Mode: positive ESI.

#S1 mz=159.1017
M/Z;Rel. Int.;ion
55.9349;10.6;
71.0494;8.4;C4H7O+ loss of C4H8O2
72.9374;8.6;
81.0700;7.6;C6H9+ loss of C2H6O3
97.0649;100.0;C6H9O+ loss of C2H6O2
100.0393;8.8;
101.0598;7.3;C5H9O2+ loss of C3H6O
113.0598;14.8;C6H9O2+ loss of C2H6O
113.9639;42.6;
128.9510;16.2;
131.9745;11.8;
135.9457;7.5;
141.0549;7.5;
141.0913;44.2;C8H13O2+ loss of H2O
Annotation: C8H15O3+; most likely C8H14O3 as [M+H]+. No structure assigned. tR 0.7 min.

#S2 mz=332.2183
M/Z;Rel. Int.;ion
72.0811;31.9;C4H10N+
84.0809;8.2;C5H10N+
86.0965;100.0;C5H12N+
87.0999;6.3;
125.0236;9.5;C6H5O3+
132.1022;14.5;C6H14NO2+
149.0599;6.3;C9H9O2+
157.0608;9.8;C6H9N2O3+
175.0715;7.1;C6H11N2O4+
185.1652;54.1;C10H21N2O+
186.1688;7.4;
201.1239;7.8;C9H17N2O3+
203.0668;9.3;C7H11N2O5+
213.1600;21.1;C11H21N2O2+
Annotation: C15H30N3O5+; most likely C15H29N3O5 as [M+H]+. No structure assigned. tR 0.7 min.

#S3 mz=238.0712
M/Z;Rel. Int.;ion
72.0811;8.6;
84.0809;5.9;
129.1025;3.9;
164.0706;11.9;C9H10NO2+ loss of C2H2O3
178.0727;8.0;
192.0659;100.0;C10H10NO3+ loss of CH2O2
192.1022;21.9;
193.0695;10.7;
193.1341;4.2;
193.9308;3.7;
220.0969;7.8;
238.0710;39.8;C11H12NO5+ precursor
Annotation: C11H12NO5+; most likely C11H11NO5 as [M+H]+. No structure assigned. tR 0.7 min.

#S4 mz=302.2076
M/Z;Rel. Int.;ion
70.0655;4.0;C4H8N+
72.0810;38.0;C4H10N+
84.0809;6.4;C5H10N+
86.0965;100.0;C5H12N+
87.0999;4.9;
127.0504;6.6;C5H7N2O2+
132.1023;5.3;C6H14NO2+
143.1183;4.7;C7H15N2O+
185.1652;43.8;C10H21N2O+
186.1687;5.2;
189.1237;9.9;C8H17N2O3+
211.1080;3.9;
213.1600;13.6;C11H21N2O2+ loss of C3H7NO2
223.1077;6.7;
Annotation: C14H28N3O4+; most likely C14H27N3O4 as [M+H]+. No structure assigned. Likely class: Polypeptides. tR 0.7 min.
Ranked candidates for C14H27N3O4 [M+H]+: Ile-Val-Ala, CCC(C)C(N)C(=O)NC(C(=O)NC(C)C(=O)O)C(C)C (6%); Val-Ile-Ala, CCC(C)C(NC(=O)C(N)C(C)C)C(=O)NC(C)C(=O)O (4%); something else (90%)

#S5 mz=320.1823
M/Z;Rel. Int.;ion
60.0448;14.6;C2H6NO+
72.0811;15.7;C4H10N+
74.0603;17.7;C3H8NO+
86.0965;39.3;C5H12N+
98.0601;30.5;C5H8NO+
116.0708;89.9;C5H10NO2+
132.1022;33.8;C6H14NO2+
141.0661;22.9;C6H9N2O2+
143.0818;79.1;C6H11N2O2+
159.0916;16.1;C10H11N2+
161.0921;89.4;C6H13N2O3+
189.0873;100.0;C7H13N2O4+
233.1496;21.3;C10H21N2O4+ loss of C3H5NO2
302.1712;29.9;C13H24N3O5+ loss of H2O
Annotation: C13H26N3O6+; most likely C13H25N3O6 as [M+H]+. No structure assigned. Likely class: Carboxylic acids and derivatives. tR 0.8 min.
Ranked candidates for C13H25N3O6 [M+H]+: Ser-Thr-Ile, CCC(C)C(NC(=O)C(NC(=O)C(N)CO)C(C)O)C(=O)O (11%); Ser-Thr-Leu, CC(C)CC(NC(=O)C(NC(=O)C(N)CO)C(C)O)C(=O)O (9%); something else (80%)

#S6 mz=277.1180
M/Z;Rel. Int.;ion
70.0654;3.1;C4H8N+
81.0337;4.8;C5H5O+
84.0808;3.3;C5H10N+
86.0965;6.3;C5H12N+
116.0707;2.9;C5H10NO2+
120.0810;3.5;C8H10N+
132.1022;2.9;
168.0808;3.6;C12H10N+
185.1076;20.8;C12H13N2+ loss of C2H4O4
186.1112;3.4;
231.1127;62.3;C13H15N2O2+ loss of CH2O2
232.1165;9.5;
259.1070;3.1;C14H15N2O3+ loss of H2O
277.1181;100.0;C14H17N2O4+ precursor
Annotation: C14H17N2O4+; most likely C14H16N2O4 as [M+H]+. No structure assigned. Likely class: Carboxylic acids and derivatives. tR 0.8 min.

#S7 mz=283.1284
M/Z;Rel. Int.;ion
70.0654;37.0;C4H8N+
84.0809;57.3;C5H10N+
86.0965;18.9;C5H12N+
120.0809;42.1;C8H10N+
140.0708;55.6;C7H10NO2+
203.0821;30.6;C11H11N2O2+ loss of C2H8O3
221.0918;24.9;C11H13N2O3+ loss of C2H6O2
223.1080;29.5;C11H15N2O3+ loss of C2H4O2
238.0709;15.1;C11H12NO5+ loss of C2H7N
249.0869;100.0;C12H13N2O4+ loss of CH6O
267.0977;37.6;C12H15N2O5+ loss of CH4
268.1290;50.4;
269.1324;17.3;
283.1283;62.6;C13H19N2O5+ precursor
Annotation: Ion formula C13H19N2O5+; adduct and structure open. tR 0.8 min.

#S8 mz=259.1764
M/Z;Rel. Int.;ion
70.0654;22.3;C4H8N+
86.0965;67.5;C5H12N+
101.0710;50.3;C4H9N2O+
115.0867;13.2;C5H11N2O+
116.0707;18.4;C5H10NO2+
129.0660;27.2;C5H9N2O2+
132.1021;51.6;C6H14NO2+
143.1181;10.0;C7H15N2O+
158.0924;31.0;C6H12N3O2+
175.1191;24.9;C6H15N4O2+ loss of C5H8O
189.1236;12.0;C8H17N2O3+ loss of C3H6N2
200.1285;19.2;C10H18NO3+ loss of CH5N3
242.1498;22.7;C11H20N3O3+ loss of NH3
259.1764;100.0;C11H23N4O3+ precursor
Annotation: C11H23N4O3+; most likely C11H22N4O3 as [M+H]+. No structure assigned. Likely class: Carboxylic acids and derivatives. tR 0.8 min.

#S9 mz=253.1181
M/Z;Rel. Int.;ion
60.0448;62.5;C2H6NO+
84.0808;12.9;C5H10N+
120.0809;76.5;C8H10N+
121.0841;6.8;
140.0345;9.9;
148.1123;24.1;
154.0837;6.9;
160.0757;41.3;
166.0863;100.0;C9H12NO2+ loss of C3H5NO2
167.0897;12.7;
207.1130;26.2;C11H15N2O2+ loss of CH2O2
235.1076;9.6;C12H15N2O3+ loss of H2O
237.1232;7.3;
253.1180;32.7;C12H17N2O4+ precursor
Annotation: Level 3: C12H16N2O4 | [M+H]+ | Ser-phe or isomer | C(=O)(O)C(Cc1ccccc1)NC(=O)C(N)CO. Belongs to Organic acids and derivatives > Carboxylic acids and derivatives. tR 0.8 min.

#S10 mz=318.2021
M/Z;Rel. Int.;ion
72.0811;24.4;C4H10N+
74.0603;8.9;C3H8NO+
86.0965;50.8;C5H12N+
101.0710;14.8;C4H9N2O+
121.0650;8.9;C8H9O+
124.0395;8.5;C6H6NO2+
129.1023;11.9;C6H13N2O+
132.1022;37.0;C6H14NO2+
141.0662;36.1;C6H9N2O2+
159.0764;59.9;C6H11N2O3+
173.1287;100.0;C8H17N2O2+
187.0716;26.0;C7H11N2O4+
198.0877;13.6;
201.1237;25.1;C9H17N2O3+
Annotation: C14H28N3O5+; most likely C14H27N3O5 as [M+H]+. No structure assigned. Likely class: Polypeptides. tR 0.8 min.
Ranked candidates for C14H27N3O5 [M+H]+: Thr-Val-Val, CC(C)C(NC(=O)C(NC(=O)C(N)C(C)O)C(C)C)C(=O)O (15%); Ser-Leu-Val, CC(C)CC(NC(=O)C(N)CO)C(=O)NC(C(=O)O)C(C)C (3%); something else (82%)

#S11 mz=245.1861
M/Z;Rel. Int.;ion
70.0654;15.6;C4H8N+
72.0810;32.8;C4H10N+
84.0444;12.2;C4H6NO+
84.0809;13.5;C5H10N+
86.0965;30.5;C5H12N+
100.1121;100.0;C6H14N+
104.0528;22.2;
116.0707;38.4;C5H10NO2+
121.0649;12.2;C8H9O+
126.0915;11.3;C7H12NO+
132.1022;12.7;C6H14NO2+
201.1238;11.6;C9H17N2O3+ loss of C3H8
228.1592;10.4;C12H22NO3+ loss of NH3
245.1858;29.4;C12H25N2O3+ precursor
Annotation: C12H25N2O3+; most likely C12H24N2O3 as [M+H]+. No structure assigned. Likely class: Carboxylic acids and derivatives. tR 0.8 min.

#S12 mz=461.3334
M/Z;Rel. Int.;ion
55.0547;3.3;
72.0810;80.0;C4H10N+
73.0843;3.8;
86.0965;65.5;C5H12N+
87.0998;3.3;
132.1022;9.5;C6H14NO2+
185.1650;8.0;C10H21N2O+
231.1703;100.0;C11H23N2O3+
232.1738;13.6;
Annotation: Ion formula C22H45N4O6+; adduct and structure open. Likely class: Carboxylic acids and derivatives. tR 0.8 min.

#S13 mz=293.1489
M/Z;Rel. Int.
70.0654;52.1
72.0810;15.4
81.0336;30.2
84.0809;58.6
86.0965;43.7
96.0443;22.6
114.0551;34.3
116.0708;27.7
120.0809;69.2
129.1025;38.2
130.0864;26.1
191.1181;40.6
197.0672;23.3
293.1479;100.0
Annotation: Unassigned. tR 0.9 min.

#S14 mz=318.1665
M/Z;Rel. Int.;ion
72.0810;12.4;C4H10N+
84.0445;12.9;C4H6NO+
86.0965;69.7;C5H12N+
102.0550;17.6;C4H8NO2+
124.0395;15.1;C6H6NO2+
132.1021;54.2;C6H14NO2+
141.0661;78.8;C6H9N2O2+
143.1181;8.9;C7H15N2O+
159.0764;100.0;C6H11N2O3+
173.1287;50.0;C8H17N2O2+
187.0716;72.2;C7H11N2O4+
189.1237;7.9;C8H17N2O3+
198.0878;8.3;C8H12N3O3+
201.1237;17.5;C9H17N2O3+
Annotation: C13H24N3O6+; most likely C13H23N3O6 as [M+H]+. No structure assigned. tR 0.9 min.

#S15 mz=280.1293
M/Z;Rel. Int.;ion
70.0654;12.4;C4H8N+
84.0808;15.6;C5H10N+
86.0965;24.3;C5H12N+
87.0553;23.0;C3H7N2O+
120.0809;100.0;C8H10N+
129.1026;10.5;
166.0865;17.0;C9H12NO2+
175.0868;22.5;C10H11N2O+
177.1024;85.7;C10H13N2O+
178.1057;13.5;
200.0710;43.7;C12H10NO2+ loss of CH8N2O2
221.0920;23.9;C11H13N2O3+ loss of C2H5NO
246.0760;32.8;
263.1022;12.2;C13H15N2O4+ loss of NH3
Annotation: Tentative: asparaginyl-phenylalanine (C13H17N3O4, [M+H]+), NC(=O)CC(N)C(=O)NC(Cc1ccccc1)C(=O)O, or a close isomer. (Carboxylic acids and derivatives). tR 0.9 min.

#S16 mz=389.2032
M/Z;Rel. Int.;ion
57.0703;9.3;C4H9+
71.0858;15.0;C5H11+
72.0811;12.8;C4H10N+
84.0445;25.2;C4H6NO+
84.0809;12.5;C5H10N+
86.0965;49.6;C5H12N+
102.0551;9.0;C4H8NO2+
129.0662;16.4;C5H9N2O2+
129.1024;11.8;C6H13N2O+
132.1023;21.3;C6H14NO2+
149.0235;100.0;C8H5O3+
167.0341;11.7;C8H7O4+
212.1030;9.9;C9H14N3O3+
240.0979;14.3;C10H14N3O4+
Annotation: C16H29N4O7+; most likely C16H28N4O7 as [M+H]+. No structure assigned. tR 0.9 min.

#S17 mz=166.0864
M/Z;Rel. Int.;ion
84.9598;74.1;
85.0649;6.9;C5H9O+ loss of C4H3NO
93.0698;5.2;C7H9+ loss of C2H3NO2
102.9703;10.2;
107.0856;9.0;C8H11+ loss of CHNO2
109.0649;9.9;C7H9O+ loss of C2H3NO
120.0809;100.0;C8H10N+ loss of CH2O2
121.0650;5.2;C8H9O+ loss of CH3NO
121.0843;10.0;
121.1014;4.4;
125.0962;4.6;
139.0758;4.5;C8H11O2+ loss of HCN
140.0345;14.4;
166.0863;8.8;C9H12NO2+ precursor
Annotation: Ion formula C9H12NO2+; adduct and structure open. Possibly formed in the source. tR 0.9 min.

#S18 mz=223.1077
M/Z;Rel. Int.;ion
120.0810;100.0;C8H10N+ phenylalanine immonium
121.0843;8.9;
166.0864;55.2;C9H12NO2+ loss of C2H3NO
167.0897;5.4;
177.1024;19.5;C10H13N2O+ loss of CH2O2
223.1075;3.9;C11H15N2O3+ precursor
Annotation: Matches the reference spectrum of Glycyl-L-phenylalanine. Formula C11H14N2O3, ion [M+H]+, structure NCC(=O)NC(Cc1ccccc1)C(=O)O. Class: Organic acids and derivatives > Carboxylic acids and derivatives. tR 0.9 min.

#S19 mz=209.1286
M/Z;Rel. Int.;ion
70.0654;7.9;C4H8N+
72.0810;6.6;C4H10N+
95.0128;9.9;C5H3O2+
96.0444;75.3;C5H6NO+
105.0335;15.1;C7H5O+
125.0235;9.1;
137.0601;14.0;C8H9O2+ loss of C3H8N2
149.0599;30.9;C9H9O2+ loss of C2H8N2
151.0392;14.1;
164.0706;18.4;C9H10NO2+ loss of C2H7N
187.9170;9.3;
192.1021;9.7;C11H14NO2+ loss of NH3
193.0499;8.9;
209.1287;100.0;C11H17N2O2+ precursor
Annotation: Ion formula C11H17N2O2+; adduct and structure open. tR 0.9 min.

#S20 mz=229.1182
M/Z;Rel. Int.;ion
70.0654;10.4;C4H8N+
72.0810;8.4;C4H10N+
84.0445;4.3;C4H6NO+
86.0965;64.5;C5H12N+
87.0998;3.0;
116.0707;100.0;C5H10NO2+
117.0740;5.9;
118.0863;3.9;
183.1131;5.7;C9H15N2O2+ loss of CH2O2
Annotation: C10H17N2O4+; most likely C10H16N2O4 as [M+H]+. No structure assigned. Likely class: Carboxylic acids and derivatives. tR 1.0 min.
Ranked candidates for C10H16N2O4 [M+H]+: Pyroglutamylvaline, CC(C)C(NC(=O)C1CCC(=O)N1)C(=O)O (24%); Hydroxyprolyl-Proline, O=C(O)C1CCCN1C(=O)C1CC(O)CN1 (3%); CC(C)C(N)C(=O)N1C(=O)CCC1C(=O)O (3%); something else (70%)

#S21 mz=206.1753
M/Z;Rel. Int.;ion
97.1013;10.1;C7H13+
107.0856;19.0;C8H11+ loss of C2H13NO3
111.0441;10.3;
125.0601;17.5;
125.0963;37.5;C8H13O+ loss of C2H11NO2
143.1069;100.0;C8H15O2+ loss of C2H9NO
147.0635;16.0;
153.0545;13.9;
155.1067;9.7;
171.0653;12.2;
184.9300;9.8;
184.9700;17.2;
189.0741;26.9;
202.9410;13.0;
Annotation: C10H24NO3+; most likely C10H20O3 as [M+NH4]+. No structure assigned. tR 1.0 min.

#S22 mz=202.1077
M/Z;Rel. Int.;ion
86.0965;65.2;
97.0650;23.3;C6H9O+
109.0649;40.4;C7H9O+ loss of C2H7NO3
113.0962;16.6;C7H13O+ loss of C2H3NO3
121.0649;26.1;C8H9O+ loss of CH7NO3
125.0599;100.0;C7H9O2+ loss of C2H7NO2
125.0963;16.3;C8H13O+ loss of CH3NO3
139.0757;35.8;C8H11O2+ loss of CH5NO2
141.0912;21.7;C8H13O2+ loss of CH3NO2
149.0600;35.7;C9H9O2+ loss of 2 H2O + NH3
167.0706;43.8;C9H11O3+ loss of H2O + NH3
169.0860;32.8;
185.0813;64.4;C9H13O4+ loss of NH3
202.1081;19.8;C9H16NO4+ precursor
Annotation: Ion formula C9H16NO4+; adduct and structure open. tR 1.0 min.

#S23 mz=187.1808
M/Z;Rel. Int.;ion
57.0703;7.3;C4H9+
85.0649;7.4;C5H9O+
86.0965;100.0;C5H12N+
87.0999;5.4;
103.1231;8.7;C5H15N2+ loss of C5H8O
114.0915;4.6;C6H12NO+ loss of C4H11N
118.0653;18.0;
144.0811;15.5;
146.0603;82.9;
147.0635;6.0;
170.0601;4.8;
170.1540;41.5;C10H20NO+ loss of NH3
171.1574;4.4;
187.1808;59.5;C10H23N2O+ precursor
Annotation: C10H23N2O+; most likely C10H22N2O as [M+H]+. No structure assigned. Likely class: Carboximidic acids and derivatives. tR 1.0 min.
Ranked candidates for C10H22N2O [M+H]+: C5:0 Cadaverine, CCCCC(=O)NCCCCCN (in silico) (8%); N-(5-aminopentyl)-3-methylbutanamide, CC(C)CC(=O)NCCCCCN (in silico) (4%); something else (88%)

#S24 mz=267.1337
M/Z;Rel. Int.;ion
56.0500;10.7;C3H6N+
58.0656;4.0;C3H8N+
70.0654;5.7;C4H8N+
72.0811;3.9;C4H10N+
74.0603;100.0;C3H8NO+
84.0446;4.9;C4H6NO+
84.0808;4.5;C5H10N+
96.0444;6.5;
120.0810;40.3;C8H10N+ phenylalanine immonium
166.0864;50.9;C9H12NO2+
167.0898;4.6;
221.1285;12.5;C12H17N2O2+ loss of CH2O2
249.1231;3.8;C13H17N2O3+ loss of H2O
267.1335;25.8;C13H19N2O4+ precursor
Annotation: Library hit: H-Thr-Phe-OH; C13H18N2O4; [M+H]+; C(Cc1ccccc1)(NC(=O)C(N)C(C)O)C(=O)O. (Organic acids and derivatives / Carboxylic acids and derivatives). tR 1.0 min.

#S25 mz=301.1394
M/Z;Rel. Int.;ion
70.0654;22.2;C4H8N+
72.0810;26.6;C4H10N+
84.0809;10.6;C5H10N+
86.0965;100.0;C5H12N+
116.0708;61.5;C5H10NO2+
159.1128;16.7;C7H15N2O2+
185.1651;24.9;C10H21N2O+
189.1238;9.0;C8H17N2O3+
199.1809;21.9;
211.1079;41.7;C10H15N2O3+ loss of C3H6O3
213.1601;7.0;C11H21N2O2+ loss of C2O4
227.1756;6.9;
269.1133;13.0;C12H17N2O5+ loss of CH4O
283.1287;38.6;C13H19N2O5+ loss of H2O
Annotation: C13H21N2O6+; most likely C13H20N2O6 as [M+H]+. No structure assigned. tR 1.0 min.

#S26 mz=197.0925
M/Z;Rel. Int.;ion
84.0809;39.0;C5H10N+
85.0286;35.5;C4H5O2+
95.0492;39.2;C6H7O+
109.0651;25.2;C7H9O+ loss of C2H4N2O2
111.0555;75.2;C5H7N2O+ loss of C4H6O2
134.0967;31.6;
136.0760;86.0;C8H10NO+ loss of CH3NO2
140.0470;58.6;C7H8O3+•
151.0868;100.0;C8H11N2O+ loss of CH2O2
152.0821;34.1;
162.0548;23.3;C9H8NO2+ loss of H2O + NH3
179.0820;30.6;C9H11N2O2+ loss of H2O
180.0657;31.1;C9H10NO3+ loss of NH3
197.0925;90.9;C9H13N2O3+ precursor
Annotation: Formula C9H12N2O3 ([M+H]+), rings plus double bonds: 5. No structure assigned. tR 1.0 min.

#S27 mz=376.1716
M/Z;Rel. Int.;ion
72.0810;13.7;C4H10N+
84.0445;25.4;C4H6NO+
86.0965;100.0;C5H12N+
88.0394;13.4;C3H6NO2+
102.0551;21.2;C4H8NO2+
116.0708;18.6;C5H10NO2+
132.1022;70.8;C6H14NO2+
140.0471;21.5;C7H8O3+•
155.0705;36.4;C8H11O3+
181.0610;32.8;C8H9N2O3+
199.0606;55.6;C9H11O5+
199.0717;20.8;C8H11N2O4+
217.0819;38.9;C8H13N2O5+
245.0770;17.9;C9H13N2O6+
Annotation: C15H26N3O8+; most likely C15H25N3O8 as [M+H]+. No structure assigned. Likely class: Polypeptides. tR 1.0 min.

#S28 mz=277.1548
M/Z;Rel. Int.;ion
70.0654;33.2;C4H8N+
72.0812;8.6;C4H10N+
80.0497;20.7;C5H6N+
81.0337;23.4;C5H5O+
84.0447;13.4;C4H6NO+
84.0810;20.2;C5H10N+
86.0967;12.6;C5H12N+
114.0552;41.0;C5H8NO2+
116.0709;19.9;C5H10NO2+
130.0504;13.8;C5H8NO3+
149.0238;7.8;C8H5O3+
185.1079;10.8;C12H13N2+ loss of C3H8O3
231.1129;29.1;C13H15N2O2+ loss of C2H6O
277.1546;100.0;C15H21N2O3+ precursor
Annotation: Tentative composition C15H21N2O3+. tR 1.1 min.

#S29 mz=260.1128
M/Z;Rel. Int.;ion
70.0655;33.0;C4H8N+
81.0337;37.4;C5H5O+
84.0446;33.2;C4H6NO+
84.0809;55.0;C5H10N+
86.0965;100.0;C5H12N+
99.0441;25.1;C5H7O2+
100.0758;26.7;C5H10NO+
109.0286;54.7;C6H5O2+
116.0708;25.7;C5H10NO2+
120.0809;31.9;C8H10N+
132.1022;69.8;C6H14NO2+
173.0925;34.9;
224.0919;78.4;C11H14NO4+ loss of 2 H2O
243.1339;25.6;
Annotation: Tentative composition C11H18NO6+. tR 1.1 min.

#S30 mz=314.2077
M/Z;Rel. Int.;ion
70.0655;27.5;C4H8N+
72.0810;31.8;C4H10N+
84.0809;14.0;C5H10N+
86.0965;18.9;C5H12N+
95.0604;10.6;C5H7N2+
110.0715;74.7;C5H8N3+
112.0872;9.0;C5H10N3+
116.0708;45.7;C5H10NO2+
149.0598;17.6;C9H9O2+
156.0769;23.6;C6H10N3O2+
171.1493;15.9;C9H19N2O+
173.1289;11.7;C8H17N2O2+
268.2021;36.7;C14H26N3O2+ loss of CH2O2
314.2076;100.0;C15H28N3O4+ precursor
Annotation: C15H28N3O4+; most likely C15H27N3O4 as [M+H]+. No structure assigned. tR 1.1 min.
Ranked candidates for C15H27N3O4 [M+H]+: Val-Val-Pro, CC(C)C(N)C(=O)NC(C(=O)N1CCCC1C(=O)O)C(C)C (16%); something else (84%)

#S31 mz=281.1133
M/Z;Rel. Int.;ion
84.0808;5.9;
88.0394;26.3;C3H6NO2+
120.0810;100.0;C8H10N+ phenylalanine immonium
121.0843;8.1;
136.0621;6.3;
142.0502;10.6;
166.0865;65.1;C9H12NO2+
167.0899;9.5;
175.0868;21.9;C10H11N2O+
200.0711;24.7;C12H10NO2+ loss of CH7NO3
221.0922;11.0;C11H13N2O3+ loss of C2H4O2
235.1078;19.1;C12H15N2O3+ loss of CH2O2
246.0762;11.8;C13H12NO4+ loss of H2O + NH3
281.1127;7.6;C13H17N2O5+ precursor
Annotation: Asp-Phe, C13H16N2O5, [M+H]+, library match (level 2). SMILES NC(CC(=O)O)C(=O)NC(Cc1ccccc1)C(=O)O. Belongs to Carboxylic acids and derivatives. tR 1.1 min.

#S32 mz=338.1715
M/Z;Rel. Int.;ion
72.0810;41.2;C4H10N+
84.0809;9.4;C5H10N+
86.0965;10.0;C5H12N+
87.0554;10.2;C3H7N2O+
120.0810;55.3;C8H10N+
127.0507;14.5;C5H7N2O2+
129.1025;100.0;C6H13N2O+
136.0761;25.4;C8H10NO+
157.0970;17.6;C7H13N2O2+
165.0547;25.5;C9H9O3+
166.0863;17.8;C9H12NO2+
177.1025;9.0;C10H13N2O+
182.0816;48.1;C9H12NO3+
221.1282;24.8;C12H17N2O2+
Annotation: C16H24N3O5+; most likely C16H23N3O5 as [M+H]+. No structure assigned. tR 1.1 min.
Ranked candidates for C16H23N3O5 [M+H]+: Gly-Val-Tyr, CC(C)C(NC(=O)CN)C(=O)NC(Cc1ccc(O)cc1)C(=O)O (19%); Val-Gly-Tyr, CC(C)C(N)C(=O)NCC(=O)NC(Cc1ccc(O)cc1)C(=O)O (4%); something else (77%)

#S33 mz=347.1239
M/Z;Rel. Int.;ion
70.0654;4.1;C4H8N+
86.0966;6.3;C5H12N+
111.0918;4.0;C6H11N2+
139.0871;6.0;C7H11N2O+
151.0756;5.7;C9H11O2+
163.0391;6.4;C9H7O3+
167.0816;100.0;C8H11N2O2+
168.0850;8.1;
216.0657;5.1;C12H10NO3+
256.0967;11.0;C15H14NO3+ loss of C2H5NO3
273.1233;43.9;C15H17N2O3+ loss of C2H2O3
274.1274;5.9;
301.1182;11.7;C16H17N2O4+ loss of CH2O2
347.1238;20.3;C17H19N2O6+ precursor
Annotation: C17H19N2O6+; most likely C17H18N2O6 as [M+H]+. No structure assigned. tR 1.1 min.

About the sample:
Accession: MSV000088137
